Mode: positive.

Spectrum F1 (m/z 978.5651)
80.973 4
85.029 60 C4H5O2+
95.086 5 C7H11+
97.029 7 C5H5O2+
109.028 6 C6H5O2+
127.039 34 C6H7O3+
145.050 100 C6H9O4+
163.060 43 C6H11O5+
191.179 24 C14H23+
224.217 4
325.112 28 C12H21O10+
335.066 19
439.359 45 C30H47O2+
ID: C48H84NO19+; most likely C48H80O19 as [M+NH4]+. No structure assigned. Likely class: Prenol lipids. (p = 0.91). tR 6.0 min.

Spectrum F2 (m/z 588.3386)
83.050 65 C5H7O+
85.029 18 C4H5O2+
95.086 20 C7H11+
105.019 61 C3H5O4+
107.086 20 C8H11+
109.101 14 C8H13+
119.086 59 C9H11+
127.039 27 C6H7O3+
135.117 13 C10H15+
137.133 12 C10H17+
145.050 13 C6H9O4+
145.101 12 C11H13+
147.117 26 C11H15+
159.117 15 C12H15+
175.148 18 C13H19+
187.148 13 C14H19+
189.163 40
191.179 53 C14H23+
201.164 16
203.179 19
205.195 26 C15H25+
213.163 19 C16H21+
231.050 13 C9H11O7+
249.060 15 C9H13O8+
269.227 100 C20H29+
287.236 80 C20H31O+
335.044 16
335.084 23 C12H17NO10+•
ID: The ion is C29H50NO11+. Likely class: Prenol lipids. (p = 0.99). tR 6.0 min.

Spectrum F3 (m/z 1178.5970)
85.029 35 C4H5O2+
87.008 17 C3H3O3+
97.029 51 C5H5O2+
105.019 74 C3H5O4+
109.029 32 C6H5O2+
115.039 8 C5H7O3+
127.039 100 C6H7O3+
133.050 7 C5H9O4+
145.050 69 C6H9O4+
159.029 9 C6H7O5+
189.040 16 C7H9O6+
191.179 20 C14H23+
203.179 9
205.195 7 C15H25+
213.039 23 C9H9O6+
223.060 25 C11H11O5+
231.050 79 C9H11O7+
241.071 12 C11H13O6+
249.060 33 C9H13O8+
273.061 42 C11H13O8+
327.072 13 C14H15O9+
345.082 31 C14H17O10+
363.093 35 C14H19O11+
393.349 7
411.361 7 C29H47O+
439.357 40 C30H47O2+
747.698 6
895.573 6
ID: C56H92NO25+; most likely C56H88O25 as [M+NH4]+. No structure assigned. (p = 0.99). tR 6.2 min.

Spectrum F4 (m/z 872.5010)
85.029 49 C4H5O2+
95.086 12 C7H11+
97.029 40 C5H5O2+
105.019 62 C3H5O4+
109.029 24 C6H5O2+
123.117 16 C9H15+
127.039 89 C6H7O3+
137.132 12 C10H17+
145.050 56 C6H9O4+
159.029 14 C6H7O5+
179.180 15 C13H23+
189.040 14 C7H9O6+
191.180 28 C14H23+
203.180 13
213.040 13 C9H9O6+
215.179 16 C16H23+
223.060 18 C11H11O5+
231.050 47 C9H11O7+
249.060 14 C9H13O8+
259.169 20 C17H23O2+
261.185 34 C17H25O2+
273.060 34 C11H13O8+
335.068 13
363.092 13 C14H19O11+
393.349 23
411.362 14 C29H47O+
439.357 100 C30H47O2+
457.368 97 C30H49O3+
ID: C44H74NO16+; most likely C44H70O16 as [M+NH4]+. No structure assigned. Likely class: Prenol lipids. (p = 0.97). tR 6.3 min.

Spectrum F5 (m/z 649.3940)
95.086 19 C7H11+
107.086 14 C8H11+
109.101 27 C8H13+
111.081 17 C7H11O+
141.018 80 C6H5O4+
147.116 14 C11H15+
149.132 41
159.029 13 C6H7O5+
161.133 18
163.148 25 C12H19+
175.148 22 C13H19+
177.164 34 C13H21+
187.148 21 C14H19+
189.164 52
191.179 17 C14H23+
201.164 55
203.179 85
205.159 14 C14H21O+
207.174 15 C14H23O+
215.179 25 C16H23+
221.189 13 C15H25O+
235.169 13 C15H23O2+
247.169 21 C16H23O2+
249.185 16 C16H25O2+
391.335 34 C29H43+
409.346 65 C29H45O+
437.341 100 C30H45O2+
455.353 35 C30H47O3+
ID: CC1(C)CCC2(C(=O)O)CCC3(C)C(=CCC4C5(C)CCC(OC6OC(C(=O)O)C(O)C(O)C6O)C(C)(CO)C5CCC43C)C2C1 or a close isomer (C36H56O10, [M+H]+). Likely class: Prenol lipids. (p = 0.92). tR 6.4 min.
Ranked candidates for C36H56O10 [M+H]+: CC1(C)CCC2(C(=O)O)CCC3(C)C(=CCC4C5(C)CCC(OC6OC(C(=O)O)C(O)C(O)C6O)C(C)(CO)C5CCC43C)C2C1 (0.48) | other (0.52)

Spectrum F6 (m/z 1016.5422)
85.029 39 C4H5O2+
87.008 10 C3H3O3+
97.029 38 C5H5O2+
105.019 56 C3H5O4+
109.029 18 C6H5O2+
127.039 72 C6H7O3+
145.050 48 C6H9O4+
159.029 10 C6H7O5+
189.039 7 C7H9O6+
191.179 51 C14H23+
201.163 10
203.180 22
205.195 28 C15H25+
213.040 11 C9H9O6+
217.196 8 C16H25+
223.061 13 C11H11O5+
231.050 43 C9H11O7+
241.071 7 C11H13O6+
247.169 19 C16H23O2+
249.061 26 C9H13O8+
249.184 16 C16H25O2+
261.184 9 C17H25O2+
273.061 22 C11H13O8+
345.081 16 C14H17O10+
363.092 15 C14H19O11+
393.351 19 C29H45+
411.360 13 C29H47O+
439.357 100 C30H47O2+
ID: C50H82NO20+; most likely C50H78O20 as [M+NH4]+. No structure assigned. Likely class: Prenol lipids. (p = 0.98). tR 6.5 min.

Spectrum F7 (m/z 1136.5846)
85.029 47 C4H5O2+
95.086 5
97.029 14 C5H5O2+
123.117 5
127.039 36 C6H7O3+
141.018 57 C6H5O4+
145.049 100 C6H9O4+
149.133 5
159.029 23 C6H7O5+
163.060 59 C6H11O5+
177.039 5
191.179 31 C14H23+
201.164 11
203.180 18
205.195 19 C15H25+
217.195 5
235.169 5
247.169 12 C16H23O2+
249.185 5
261.184 5
285.063 5
303.070 7
321.082 45 C12H17O10+
325.113 14 C12H21O10+
339.092 6 C12H19O11+
393.350 11
411.363 4
439.357 66 C30H47O2+
ID: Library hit: CC1(C)CCC2(C(=O)OC3OC(CO)C(O)C(O)C3O)CCC3(C)C(=CCC4C5(C)CCC(OC6OC(C(=O)O)C(OC7OC(CO)C(O)C(O)C7O)C(OC7OC(CO)C(O)C(O)C7O)C6O)C(C)(C)C5CCC43C)C2C1; C54H86O24; [M+NH4]+. A positional isomer or stereoisomer could give the same spectrum. (Prenol lipids). tR 6.9 min.

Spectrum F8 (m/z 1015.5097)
85.029 42 C4H5O2+
87.008 13 C3H3O3+
97.029 45 C5H5O2+
99.044 7 C5H7O2+
105.019 74 C3H5O4+
109.029 18 C6H5O2+
127.039 100 C6H7O3+
145.049 57 C6H9O4+
149.133 10
159.029 9 C6H7O5+
189.040 12 C7H9O6+
189.164 13
201.163 9
203.180 19
207.174 14 C14H23O+
213.039 15 C9H9O6+
223.060 21 C11H11O5+
231.050 54 C9H11O7+
241.070 10 C11H13O6+
249.060 25 C9H13O8+
273.061 27 C11H13O8+
327.072 6 C14H15O9+
345.081 22 C14H17O10+
363.092 17 C14H19O11+
391.337 8 C29H43+
409.346 22 C29H45O+
437.341 57 C30H45O2+
455.352 23 C30H47O3+
ID: The ion is C50H79O21+. Likely class: Prenol lipids. (p = 1.00). tR 6.9 min.

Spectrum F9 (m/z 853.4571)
85.029 28 C4H5O2+
97.029 29 C5H5O2+
105.019 45
109.029 15
109.101 12 C8H13+
111.081 15 C7H11O+
127.039 56 C6H7O3+
145.050 26 C6H9O4+
149.133 27
161.132 12
163.148 16 C12H19+
177.164 15 C13H21+
187.148 11 C14H19+
189.164 37
191.180 10 C14H23+
201.163 23
203.179 48
207.174 24 C14H23O+
215.179 15 C16H23+
223.060 11
231.050 27 C9H11O7+
247.169 11 C16H23O2+
273.060 18
391.335 20 C29H43+
409.346 40 C29H45O+
425.341 10 C29H45O2+
437.341 100 C30H45O2+
455.352 30 C30H47O3+
ID: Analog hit: Cauloside C | CC1(C)CCC2(C(=O)O)CCC3(C)C(=CCC4C5(C)CCC(OC6OCC(O)C(O)C6OC6OC(CO)C(O)C(O)C6O)C(C)(CO)C5CCC43C)C2C1 | [M+H]+ | delta +86.0004 | +C3H2O3. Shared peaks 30, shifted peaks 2. Formula C44H68O16, [M+H]+. The link is tentative. tR 6.9 min.

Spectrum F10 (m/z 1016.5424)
81.034 8 C5H5O+
85.029 44 C4H5O2+
87.008 11 C3H3O3+
97.029 43 C5H5O2+
99.044 6 C5H7O2+
105.019 86 C3H5O4+
109.029 23 C6H5O2+
127.039 100 C6H7O3+
133.050 6 C5H9O4+
145.050 68 C6H9O4+
159.028 9 C6H7O5+
189.039 11 C7H9O6+
191.180 15 C14H23+
203.179 10
205.195 7 C15H25+
213.039 19 C9H9O6+
223.060 27 C11H11O5+
231.050 80 C9H11O7+
241.071 15 C11H13O6+
247.170 6 C16H23O2+
249.060 47 C9H13O8+
273.060 31 C11H13O8+
327.071 13 C14H15O9+
345.082 30 C14H17O10+
363.093 31 C14H19O11+
381.104 6 C14H21O12+
393.351 7 C29H45+
439.357 31 C30H47O2+
ID: C50H82NO20+; most likely C50H78O20 as [M+NH4]+. No structure assigned. Likely class: Prenol lipids. (p = 0.94). tR 7.4 min.

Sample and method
Species: Aralia nudicaulis
MS platform: Orbitrap Fusion
Setting: botanical garden, adult live plants
Material: stem
Project: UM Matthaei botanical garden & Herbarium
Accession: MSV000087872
